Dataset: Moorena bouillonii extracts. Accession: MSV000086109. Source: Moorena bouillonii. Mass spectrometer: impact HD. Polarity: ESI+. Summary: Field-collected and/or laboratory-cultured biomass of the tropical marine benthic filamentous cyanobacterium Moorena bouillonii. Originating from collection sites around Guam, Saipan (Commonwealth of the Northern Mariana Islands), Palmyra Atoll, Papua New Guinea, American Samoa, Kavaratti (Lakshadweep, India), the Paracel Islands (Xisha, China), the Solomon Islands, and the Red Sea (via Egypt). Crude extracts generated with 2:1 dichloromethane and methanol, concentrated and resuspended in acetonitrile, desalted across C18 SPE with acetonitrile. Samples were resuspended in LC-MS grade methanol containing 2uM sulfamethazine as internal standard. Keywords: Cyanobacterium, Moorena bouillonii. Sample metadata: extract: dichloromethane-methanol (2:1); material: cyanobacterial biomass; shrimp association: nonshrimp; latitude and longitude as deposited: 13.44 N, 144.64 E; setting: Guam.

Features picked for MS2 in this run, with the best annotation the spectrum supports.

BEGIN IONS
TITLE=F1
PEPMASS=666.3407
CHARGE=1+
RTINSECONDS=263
182.0440 11
194.0452 58
195.0477 7
204.1572 15
235.0748 21
236.0610 7
252.0370 22
274.1496 8 C11H21FN5S+
302.1461 18
359.1711 17
400.2004 7
417.1620 9
421.2268 7 C29H29N2O+
423.2402 7
437.2018 7
455.2151 14
483.2103 70 C30H31N2O2S+
484.2122 23
485.2103 8
500.2364 14
501.2337 6
602.3221 7
620.3340 14 C34H44F2N7S+ loss of CH2O2
621.3379 6
648.3289 100 C35H44F2N7OS+ loss of H2O
649.3314 47
650.3315 18
664.3574 7
END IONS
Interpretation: Best formula C35H45F2N7O2S as [M+H]+; not identified further.

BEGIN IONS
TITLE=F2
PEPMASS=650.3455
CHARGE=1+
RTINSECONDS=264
182.0434 12
190.0488 4
194.0448 38 C9H8NO4+
195.0473 4
274.1493 4
286.1509 30 C11H20N5O4+
287.1550 7
304.1622 32
305.1641 6
359.1716 5
371.1163 5
455.2130 11
467.2147 68 C24H29N5O5+•
468.2172 26
469.2146 8
473.2247 16 C29H30FN2O3+
474.2295 4
483.2104 4
484.2416 23
485.2263 100
486.2296 34
487.2255 13 C27H28FN6O2+
502.2534 6
632.3343 51 C34H43FN7O4+ loss of H2O
633.3372 22
634.3348 8
648.3315 5
650.3442 67 C34H45FN7O5+ (precursor)
END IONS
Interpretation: Ion C34H45FN7O5+; neutral C34H44FN7O5, RDBE 16; structure open.

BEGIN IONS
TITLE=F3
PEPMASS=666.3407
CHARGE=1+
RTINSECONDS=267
166.0126 7
182.0442 14
187.1298 7
194.0447 64
195.0483 8
204.1571 12
235.0751 25
252.0380 19
274.1508 10 C8H22F2N5OS+
302.1469 24 C17H18F2N3+
333.2328 7
359.1714 18 C16H25F2N4OS+
400.2006 7
417.1611 10
421.2271 11
455.2141 15
483.2101 76 C30H31N2O2S+
484.2141 23
485.2076 7
500.2351 13
501.2337 7
546.3742 8
620.3333 13 C34H44F2N7S+ loss of CH2O2
648.3297 100 C35H44F2N7OS+ loss of H2O
649.3313 40
650.3309 18
663.3990 8
664.3590 32
END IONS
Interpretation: Ion C35H46F2N7O2S+; neutral C35H45F2N7O2S, RDBE 16; structure open.

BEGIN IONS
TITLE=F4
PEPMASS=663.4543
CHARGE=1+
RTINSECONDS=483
71.0513 2
105.0416 3
283.2497 6
307.2522 5
311.2848 8
380.3819 5
383.1397 8 C22H24O4P+
408.3449 4
414.3668 3
439.1987 26
440.2004 8
495.2634 100
496.2686 31
497.2693 4
551.3274 54 C34H48O4P+
552.3318 18
553.3365 4
607.3914 33 C38H56O4P+ loss of C4H8
608.3928 11
609.3939 4
660.4833 3
660.5259 4
660.5818 9
661.4844 4
661.5316 8
661.6091 6
661.6508 6
663.4585 12 C42H64O4P+ (precursor)
END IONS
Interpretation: [M+H]+, C42H63O4P, CC(C)(C)c1ccc(OP(=O)(Oc2ccc(C(C)(C)C)cc2C(C)(C)C)Oc2ccc(C(C)(C)C)cc2C(C)(C)C)c(C(C)(C)C)c1, Tris(2,4-di-tert-butylphenyl)phosphate [level 2]. Compound class: Organic phosphoric acids and derivatives.
